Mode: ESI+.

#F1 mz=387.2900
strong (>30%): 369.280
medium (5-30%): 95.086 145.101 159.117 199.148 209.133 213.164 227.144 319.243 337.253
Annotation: Ion formula C25H39O3+; adduct and structure open. Likely class: Steroids and steroid derivatives. Eluted at 592 s.
Peak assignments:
- 95.086 = C7H11+
- 145.101 = C11H13+
- 159.117 = C12H15+
- 199.148 = C15H19+
- 209.133 = C16H17+
- 213.164 = C16H21+
- 227.144 = C16H19O+
- 319.243 = C24H31+ loss of CH8O3
- 337.253 = C24H33O+ loss of CH6O2
- 369.280 = C25H37O2+ loss of H2O

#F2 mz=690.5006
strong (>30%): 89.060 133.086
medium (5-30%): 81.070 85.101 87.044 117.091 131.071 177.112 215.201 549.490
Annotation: Ion C33H72NO13+, likely [M+NH4]+ of C33H68O13; structure open. Likely class: Organooxygen compounds. Eluted at 598 s.
Peak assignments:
- 81.070 = C6H9+
- 85.101 = C6H13+
- 87.044 = C4H7O2+
- 89.060 = C4H9O2+
- 117.091 = C6H13O2+
- 131.071 = C6H11O3+
- 177.112 = C8H17O4+
- 215.201 = C13H27O2+
Candidates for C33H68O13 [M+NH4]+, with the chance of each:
- CCCCCCCCCOCCOCCOCCOCCOCCOCCOCCOCCOCCOCCOCCOCCO, p=49%
- not listed, p=51%

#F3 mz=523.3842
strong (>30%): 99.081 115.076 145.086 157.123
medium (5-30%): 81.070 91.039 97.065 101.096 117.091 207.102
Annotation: Ion formula C27H55O9+; adduct and structure open. This ion alone may not settle the call. Eluted at 600 s.
Peak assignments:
- 81.070 = C6H9+
- 91.039 = C3H7O3+
- 97.065 = C6H9O+
- 99.081 = C6H11O+
- 101.096 = C6H13O+
- 115.076 = C6H11O2+
- 117.091 = C6H13O2+
- 145.086 = C7H13O3+
- 157.123 = C9H17O2+
- 207.102 = C12H15O3+

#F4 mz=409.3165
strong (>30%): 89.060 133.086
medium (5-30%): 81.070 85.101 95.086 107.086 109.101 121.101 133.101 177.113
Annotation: Ion C21H45O7+, likely [M+H]+ of C21H44O7; structure open. Likely class: Organooxygen compounds. Eluted at 601 s.
Peak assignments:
- 81.070 = C6H9+
- 85.101 = C6H13+
- 89.060 = C4H9O2+
- 95.086 = C7H11+
- 107.086 = C8H11+
- 109.101 = C8H13+
- 121.101 = C9H13+
- 177.113 = C8H17O4+
Candidates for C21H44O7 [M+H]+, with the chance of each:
- CCCCCCCCCOCCOCCOCCOCCOCCOCCO, p=37%
- not listed, p=63%

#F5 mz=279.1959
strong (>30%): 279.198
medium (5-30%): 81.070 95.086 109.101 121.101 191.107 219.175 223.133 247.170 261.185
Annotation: Unassigned. Eluted at 604 s.

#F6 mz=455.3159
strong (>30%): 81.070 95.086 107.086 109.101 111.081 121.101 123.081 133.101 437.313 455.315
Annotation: Level 3: related to the [M+H-H2O]+ ion of enoxolone, CC1(C(=O)O)CCC2(C)CCC3(C)C(=CC(=O)C4C5(C)CCC(O)C(C)(C)C5CCC43C)C2C1, with +O -CH2 (+1.9793 Da). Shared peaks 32, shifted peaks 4. That gives C29H43O4+. The link is tentative. Eluted at 604 s.
Peak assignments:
- 81.070 = C6H9+
- 95.086 = C7H11+
- 107.086 = C8H11+
- 109.101 = C8H13+
- 111.081 = C7H11O+
- 121.101 = C9H13+
- 123.081 = C8H11O+
- 455.315 = C29H43O4+ (precursor)

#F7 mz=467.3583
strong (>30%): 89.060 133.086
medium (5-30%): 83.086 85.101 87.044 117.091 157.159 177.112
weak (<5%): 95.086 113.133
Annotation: Ion formula C24H51O8+; adduct and structure open. Likely class: Organooxygen compounds. Eluted at 606 s.
Peak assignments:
- 83.086 = C6H11+
- 85.101 = C6H13+
- 87.044 = C4H7O2+
- 89.060 = C4H9O2+
- 113.133 = C8H17+
- 117.091 = C6H13O2+
- 157.159 = C10H21O+
- 177.112 = C8H17O4+

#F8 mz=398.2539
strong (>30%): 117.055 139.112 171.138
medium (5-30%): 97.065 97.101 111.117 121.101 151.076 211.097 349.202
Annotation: Ion C21H36NO6+, likely [M+NH4]+ of C21H32O6; structure open. Eluted at 624 s.
Peak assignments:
- 97.065 = C6H9O+
- 97.101 = C7H13+
- 111.117 = C8H15+
- 117.055 = C5H9O3+
- 121.101 = C9H13+
- 139.112 = C9H15O+
- 151.076 = C9H11O2+
- 171.138 = C10H19O2+
- 211.097 = C11H15O4+
- 349.202 = C20H29O5+ loss of CH7NO

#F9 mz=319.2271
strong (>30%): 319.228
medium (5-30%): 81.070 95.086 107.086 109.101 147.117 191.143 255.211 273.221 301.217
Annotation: Ion formula C20H31O3+; adduct and structure open. Likely class: Prenol lipids. Eluted at 624 s.
Peak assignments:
- 81.070 = C6H9+
- 95.086 = C7H11+
- 107.086 = C8H11+
- 109.101 = C8H13+
- 147.117 = C11H15+
- 191.143 = C13H19O+
- 255.211 = C19H27+ loss of CH2O2 + H2O
- 273.221 = C19H29O+ loss of CH2O2
- 301.217 = C20H29O2+ loss of H2O
- 319.228 = C20H31O3+ (precursor)

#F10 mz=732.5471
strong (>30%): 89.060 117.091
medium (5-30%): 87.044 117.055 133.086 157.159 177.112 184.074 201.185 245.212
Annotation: Ion C36H78NO13+, likely [M+NH4]+ of C36H74O13; structure open. Likely class: Organooxygen compounds. Eluted at 624 s.
Peak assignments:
- 87.044 = C4H7O2+
- 89.060 = C4H9O2+
- 117.055 = C5H9O3+
- 117.091 = C6H13O2+
- 157.159 = C10H21O+
- 177.112 = C8H17O4+
- 184.074 = C9H12O4+•
- 201.185 = C12H25O2+
- 245.212 = C14H29O3+
Candidates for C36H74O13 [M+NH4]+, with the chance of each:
- CCCCCCCCCCCCOCCOCCOCCOCCOCCOCCOCCOCCOCCOCCOCCOCCO, p=54%
- not listed, p=46%

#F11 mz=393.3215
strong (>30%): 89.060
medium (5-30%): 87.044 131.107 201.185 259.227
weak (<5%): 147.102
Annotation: Ion formula C21H45O6+; adduct and structure open. This ion alone may not settle the call. Eluted at 628 s.
Peak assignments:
- 87.044 = C4H7O2+
- 131.107 = C7H15O2+
- 201.185 = C12H25O2+
- 259.227 = C15H31O3+

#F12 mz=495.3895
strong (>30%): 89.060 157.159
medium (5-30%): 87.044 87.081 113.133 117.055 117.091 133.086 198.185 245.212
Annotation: Ion formula C26H55O8+; adduct and structure open. Likely class: Organooxygen compounds. Eluted at 637 s.
Peak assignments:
- 87.044 = C4H7O2+
- 87.081 = C5H11O+
- 89.060 = C4H9O2+
- 113.133 = C8H17+
- 117.055 = C5H9O3+
- 117.091 = C6H13O2+
- 157.159 = C10H21O+
- 245.212 = C14H29O3+

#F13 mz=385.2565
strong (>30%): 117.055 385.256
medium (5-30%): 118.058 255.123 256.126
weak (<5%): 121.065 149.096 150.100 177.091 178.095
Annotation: Ion C19H38NaO6+, likely [M+Na]+ of C19H38O6; structure open. This ion alone may not settle the call. Eluted at 648 s.
Peak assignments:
- 117.055 = C5H9O3+
- 121.065 = C8H9O+
- 149.096 = C10H13O+
- 177.091 = C11H13O2+
- 385.256 = C19H38NaO6+ (precursor)

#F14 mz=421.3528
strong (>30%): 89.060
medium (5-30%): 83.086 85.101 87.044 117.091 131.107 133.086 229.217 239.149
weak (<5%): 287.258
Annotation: Level 3: related to the [M+H]+ ion of Laureth-5, CCCCCCCCCCCCOCCOCCOCCOCCOCCO, with +CH2 (+14.0157 Da). (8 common, 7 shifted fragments) Ion C23H49O6+, neutral C23H48O6. The link is tentative. Eluted at 660 s.
Peak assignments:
- 83.086 = C6H11+
- 85.101 = C6H13+
- 87.044 = C4H7O2+
- 117.091 = C6H13O2+
- 131.107 = C7H15O2+
- 239.149 = C10H23O6+

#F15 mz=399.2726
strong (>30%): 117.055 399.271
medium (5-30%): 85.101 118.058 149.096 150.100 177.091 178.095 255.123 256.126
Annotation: Ion C20H40NaO6+, likely [M+Na]+ of C20H40O6; structure open. Likely class: Carboxylic acids and derivatives. This ion alone may not settle the call. Eluted at 660 s.
Peak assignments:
- 85.101 = C6H13+
- 117.055 = C5H9O3+
- 149.096 = C10H13O+
- 177.091 = C11H13O2+
- 399.271 = C20H40NaO6+ (precursor)

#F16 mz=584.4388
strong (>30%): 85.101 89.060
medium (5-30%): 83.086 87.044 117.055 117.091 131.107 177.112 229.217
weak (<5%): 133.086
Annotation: Ion C29H62NO10+, likely [M+NH4]+ of C29H58O10; structure open. Eluted at 662 s.
Peak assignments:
- 83.086 = C6H11+
- 85.101 = C6H13+
- 87.044 = C4H7O2+
- 89.060 = C4H9O2+
- 117.055 = C5H9O3+
- 117.091 = C6H13O2+
- 131.107 = C7H15O2+
- 177.112 = C8H17O4+
- 229.217 = C14H29O2+
Candidates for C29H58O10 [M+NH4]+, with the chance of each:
- CCCCCCCCCCCCOCCOCCOCCOCCOCCOCCOCCOCC(=O)OC, p=18%
- CCCCCCCCCCOCCOCCOCCOCCOCCOCCOCCOCCC(=O)OCC, p=14%
- not listed, p=68%

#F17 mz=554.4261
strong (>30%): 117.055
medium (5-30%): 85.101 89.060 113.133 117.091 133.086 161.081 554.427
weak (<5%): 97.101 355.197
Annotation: Ion C28H60NO9+, likely [M+NH4]+ of C28H56O9; structure open. Eluted at 663 s.
Peak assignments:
- 85.101 = C6H13+
- 89.060 = C4H9O2+
- 97.101 = C7H13+
- 113.133 = C8H17+
- 117.055 = C5H9O3+
- 117.091 = C6H13O2+
- 161.081 = C7H13O4+
- 355.197 = C15H31O9+
- 554.427 = C28H60NO9+ (precursor)

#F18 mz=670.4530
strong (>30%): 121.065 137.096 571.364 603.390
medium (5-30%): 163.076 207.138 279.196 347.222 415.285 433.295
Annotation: Ion C36H64NO10+, likely [M+NH4]+ of C36H60O10; structure open. Eluted at 669 s.
Peak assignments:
- 121.065 = C8H9O+
- 137.096 = C9H13O+
- 163.076 = C10H11O2+
- 207.138 = C13H19O2+
- 279.196 = C17H27O3+
- 347.222 = C21H31O4+
- 433.295 = C26H41O5+
- 571.364 = C34H51O7+ loss of C2H13NO3
- 603.390 = C35H55O8+ loss of CH9NO2

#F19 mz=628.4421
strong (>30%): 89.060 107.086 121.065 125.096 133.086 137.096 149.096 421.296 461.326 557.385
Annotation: Ion C34H62NO9+, likely [M+NH4]+ of C34H58O9; structure open. Eluted at 674 s.
Peak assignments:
- 107.086 = C8H11+
- 121.065 = C8H9O+
- 125.096 = C8H13O+
- 137.096 = C9H13O+
- 149.096 = C10H13O+
- 421.296 = C25H41O5+
- 557.385 = C34H53O6+ loss of H9NO3
Candidates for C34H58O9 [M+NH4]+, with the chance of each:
- CCC(C(=O)C(C)C(O)C(C)C1OC(O)(CC(=O)O)C(C)CC1C)C1OC(C)(C23OC(CC)C(CC)(CC2C)O3)CC1C, p=7%
- CCC(=O)C(C)C1OC2(CCC(C)(C3CCC(CC)(C4OC(C5OC(O)(CO)C(C)CC5C)CC4C)O3)O2)CC(O)C1C, p=6%
- not listed, p=87%

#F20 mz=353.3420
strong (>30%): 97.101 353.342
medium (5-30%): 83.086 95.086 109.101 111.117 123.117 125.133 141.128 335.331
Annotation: Ion formula C23H45O2+; adduct and structure open. Eluted at 680 s.
Peak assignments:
- 83.086 = C6H11+
- 95.086 = C7H11+
- 97.101 = C7H13+
- 109.101 = C8H13+
- 111.117 = C8H15+
- 123.117 = C9H15+
- 125.133 = C9H17+
- 141.128 = C9H17O+
- 335.331 = C23H43O+ loss of H2O
- 353.342 = C23H45O2+ (precursor)

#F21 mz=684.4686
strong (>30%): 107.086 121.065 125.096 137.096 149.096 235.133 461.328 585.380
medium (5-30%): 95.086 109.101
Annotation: Ion C37H66NO10+, likely [M+NH4]+ of C37H62O10; structure open. Eluted at 682 s.
Peak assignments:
- 95.086 = C7H11+
- 107.086 = C8H11+
- 109.101 = C8H13+
- 121.065 = C8H9O+
- 125.096 = C8H13O+
- 137.096 = C9H13O+
- 149.096 = C10H13O+
- 235.133 = C14H19O3+
- 461.328 = C28H45O5+
- 585.380 = C35H53O7+ loss of C2H13NO3

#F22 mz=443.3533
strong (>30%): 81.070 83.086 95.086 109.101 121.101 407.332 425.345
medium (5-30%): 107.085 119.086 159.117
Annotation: Ion formula C29H47O3+; adduct and structure open. Eluted at 690 s.
Peak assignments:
- 81.070 = C6H9+
- 83.086 = C6H11+
- 95.086 = C7H11+
- 107.085 = C8H11+
- 109.101 = C8H13+
- 119.086 = C9H11+
- 121.101 = C9H13+
- 159.117 = C12H15+
- 407.332 = C29H43O+ loss of 2 H2O
Candidates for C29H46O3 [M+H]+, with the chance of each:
- 7-dehydroporiferasterol peroxide, CCC(C=CC(C)C1CCC2C1(C)CCC1C23C=CC2(CC(O)CCC12C)OO3)C(C)C, p=10%
- not listed, p=90%

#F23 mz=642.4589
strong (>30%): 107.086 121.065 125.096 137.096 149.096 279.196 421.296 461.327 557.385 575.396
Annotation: Ion C35H64NO9+, likely [M+NH4]+ of C35H60O9; structure open. Eluted at 690 s.
Peak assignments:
- 107.086 = C8H11+
- 121.065 = C8H9O+
- 125.096 = C8H13O+
- 137.096 = C9H13O+
- 149.096 = C10H13O+
- 279.196 = C17H27O3+
- 421.296 = C25H41O5+
- 557.385 = C34H53O6+ loss of CH11NO3
- 575.396 = C34H55O7+ loss of CH9NO2

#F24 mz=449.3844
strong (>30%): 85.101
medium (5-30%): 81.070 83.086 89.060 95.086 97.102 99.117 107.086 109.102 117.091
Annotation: Ion C25H53O6+, likely [M+H]+ of C25H52O6; structure open. Likely class: Organooxygen compounds. Eluted at 690 s.
Peak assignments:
- 81.070 = C6H9+
- 83.086 = C6H11+
- 85.101 = C6H13+
- 95.086 = C7H11+
- 97.102 = C7H13+
- 99.117 = C7H15+
- 107.086 = C8H11+
- 109.102 = C8H13+
- 117.091 = C6H13O2+
Candidates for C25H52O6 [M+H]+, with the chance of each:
- CCCCCCCCCCOCC(C)OCC(C)OCC(C)OCC(C)OCC(C)O (in silico), p=10%
- CCCCCCCCCCOC(C)COC(C)COC(C)COC(C)COC(C)CO, p=9%
- CC(C)CCCC(C)CCCC(C)CCOCCOCCOCCOCCOCCO, p=3%
- not listed, p=78%

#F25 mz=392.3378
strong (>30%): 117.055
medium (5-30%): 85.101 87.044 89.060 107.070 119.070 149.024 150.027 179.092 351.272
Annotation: Ion C21H46NO5+, likely [M+NH4]+ of C21H42O5; structure open. Eluted at 695 s.
Peak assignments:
- 85.101 = C6H13+
- 87.044 = C4H7O2+
- 107.070 = C4H11O3+
- 117.055 = C5H9O3+
- 119.070 = C5H11O3+
- 179.092 = C7H15O5+
Candidates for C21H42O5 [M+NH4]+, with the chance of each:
- CCCCCCCCCCCCCCOCCOCCOCC(=O)OC (in silico), p=17%
- not listed, p=83%

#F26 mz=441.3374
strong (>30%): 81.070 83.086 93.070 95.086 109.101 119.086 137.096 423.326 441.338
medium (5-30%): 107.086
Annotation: Ion C29H45O3+, likely [M+H]+ of C29H44O3; structure open. Eluted at 700 s.
Peak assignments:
- 81.070 = C6H9+
- 83.086 = C6H11+
- 93.070 = C7H9+
- 95.086 = C7H11+
- 107.086 = C8H11+
- 109.101 = C8H13+
- 119.086 = C9H11+
- 137.096 = C9H13O+
- 423.326 = C29H43O2+ loss of H2O
- 441.338 = C29H45O3+ (precursor)
Candidates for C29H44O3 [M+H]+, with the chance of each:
- C=C(CCC(C)C1CCC2C3=C(C(=O)C(O)C21C)C1(C)CCCC(C)C1CC3=O)C(C)C, p=7%
- Antcamphorol J, C=C(CCC(C)C1CCC2C3=C(C(=O)CC21C)C1(C)CCC(=O)C(C)C1CC3O)C(C)C, p=3%
- not listed, p=90%

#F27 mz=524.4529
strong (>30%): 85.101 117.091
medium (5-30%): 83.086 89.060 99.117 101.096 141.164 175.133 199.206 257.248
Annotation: Ion C28H62NO7+, likely [M+NH4]+ of C28H58O7; structure open. Likely class: Organooxygen compounds. Eluted at 703 s.
Peak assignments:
- 83.086 = C6H11+
- 85.101 = C6H13+
- 99.117 = C7H15+
- 101.096 = C6H13O+
- 117.091 = C6H13O2+
- 141.164 = C10H21+
- 175.133 = C9H19O3+
- 199.206 = C13H27O+
- 257.248 = C16H33O2+
Candidates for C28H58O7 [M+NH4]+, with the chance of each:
- CCCCCCCCCCOCC(C)OCC(C)OCC(C)OCC(C)OCC(C)OCC(C)O (in silico), p=22%
- not listed, p=78%

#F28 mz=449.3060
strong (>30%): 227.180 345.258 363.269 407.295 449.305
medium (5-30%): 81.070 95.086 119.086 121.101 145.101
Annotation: Best ion formula, uncertain: C30H41O3+. Eluted at 705 s.
Peak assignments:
- 81.070 = C6H9+
- 95.086 = C7H11+
- 119.086 = C9H11+
- 121.101 = C9H13+
- 145.101 = C11H13+
- 227.180 = C17H23+
- 345.258 = C26H33+
- 363.269 = C26H35O+ loss of C4H6O2
- 407.295 = C28H39O2+ loss of C2H2O
- 449.305 = C30H41O3+ (precursor)

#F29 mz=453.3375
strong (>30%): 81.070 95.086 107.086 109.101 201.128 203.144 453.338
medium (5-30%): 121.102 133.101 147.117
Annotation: Ion formula C30H45O3+; adduct and structure open. Eluted at 708 s.
Peak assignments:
- 81.070 = C6H9+
- 95.086 = C7H11+
- 107.086 = C8H11+
- 109.101 = C8H13+
- 121.102 = C9H13+
- 147.117 = C11H15+
- 201.128 = C14H17O+
- 203.144 = C14H19O+
- 453.338 = C30H45O3+ (precursor)

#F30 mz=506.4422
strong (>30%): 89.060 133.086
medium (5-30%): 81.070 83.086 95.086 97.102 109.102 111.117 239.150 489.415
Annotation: Ion C28H60NO6+, likely [M+NH4]+ of C28H56O6; structure open. Likely class: Organooxygen compounds. Eluted at 716 s.
Peak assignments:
- 81.070 = C6H9+
- 83.086 = C6H11+
- 95.086 = C7H11+
- 97.102 = C7H13+
- 109.102 = C8H13+
- 111.117 = C8H15+
- 239.150 = C10H23O6+
- 489.415 = C28H57O6+ loss of NH3
Candidates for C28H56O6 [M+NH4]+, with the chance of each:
- CCCCCCCCC=CCCCCCCCCOCCOCCOCCOCCOCCO, p=49%
- not listed, p=51%

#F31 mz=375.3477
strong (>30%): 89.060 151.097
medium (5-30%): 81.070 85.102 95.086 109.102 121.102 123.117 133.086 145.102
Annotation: Ion C22H47O4+, likely [M+H]+ of C22H46O4; structure open. Eluted at 717 s.
Peak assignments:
- 81.070 = C6H9+
- 85.102 = C6H13+
- 95.086 = C7H11+
- 109.102 = C8H13+
- 121.102 = C9H13+
- 123.117 = C9H15+
- 151.097 = C6H15O4+
Candidates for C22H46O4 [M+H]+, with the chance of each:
- 2-[2-(2-hexadecoxyethoxy)ethoxy]ethanol, CCCCCCCCCCCCCCCCOCCOCCOCCO, p=46%
- not listed, p=54%

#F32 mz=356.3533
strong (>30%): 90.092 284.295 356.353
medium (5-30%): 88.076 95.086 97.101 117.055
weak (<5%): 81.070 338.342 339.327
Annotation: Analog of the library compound (CCCCCCCCCCCCCCCCC(=O)OCC(C)(C)N); mass difference +14.0157, +CH2. 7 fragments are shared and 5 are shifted. Formula C22H45NO2, [M+H]+. Suggests one more CH2 (methylated form or homolog). The link is tentative. Eluted at 719 s.
Peak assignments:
- 81.070 = C6H9+
- 88.076 = C4H10NO+
- 90.092 = C4H12NO+
- 95.086 = C7H11+
- 97.101 = C7H13+
- 284.295 = C18H38NO+ loss of C4H8O
- 338.342 = C22H44NO+ loss of H2O
- 339.327 = C22H43O2+ loss of NH3
- 356.353 = C22H46NO2+ (precursor)

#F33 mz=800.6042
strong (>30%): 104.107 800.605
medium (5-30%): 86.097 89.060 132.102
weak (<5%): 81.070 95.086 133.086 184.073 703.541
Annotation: Ion formula C48H82NO8+; adduct and structure open. Eluted at 725 s.
Peak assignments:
- 86.097 = C5H12N+
- 104.107 = C5H14NO+
- 132.102 = C6H14NO2+
- 800.605 = C48H82NO8+ (precursor)

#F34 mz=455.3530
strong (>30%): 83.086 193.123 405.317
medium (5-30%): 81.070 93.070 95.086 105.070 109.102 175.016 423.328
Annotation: Ion formula C30H47O3+; adduct and structure open. Likely class: Steroids and steroid derivatives. Eluted at 744 s.
Peak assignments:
- 81.070 = C6H9+
- 83.086 = C6H11+
- 93.070 = C7H9+
- 95.086 = C7H11+
- 105.070 = C8H9+
- 109.102 = C8H13+
- 193.123 = C12H17O2+
- 405.317 = C29H41O+ loss of CH6O2
- 423.328 = C29H43O2+ loss of CH4O

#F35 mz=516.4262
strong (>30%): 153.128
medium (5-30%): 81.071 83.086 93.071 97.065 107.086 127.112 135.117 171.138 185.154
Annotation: Ion C29H58NO6+, likely [M+NH4]+ of C29H54O6; structure open. Likely class: Fatty Acyls. Eluted at 783 s.
Peak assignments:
- 81.071 = C6H9+
- 83.086 = C6H11+
- 93.071 = C7H9+
- 97.065 = C6H9O+
- 107.086 = C8H11+
- 127.112 = C8H15O+
- 135.117 = C10H15+
- 153.128 = C10H17O+
- 171.138 = C10H19O2+
- 185.154 = C11H21O2+

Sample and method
Source given for the study: environmental samples
MS platform: Q Exactive
Sample: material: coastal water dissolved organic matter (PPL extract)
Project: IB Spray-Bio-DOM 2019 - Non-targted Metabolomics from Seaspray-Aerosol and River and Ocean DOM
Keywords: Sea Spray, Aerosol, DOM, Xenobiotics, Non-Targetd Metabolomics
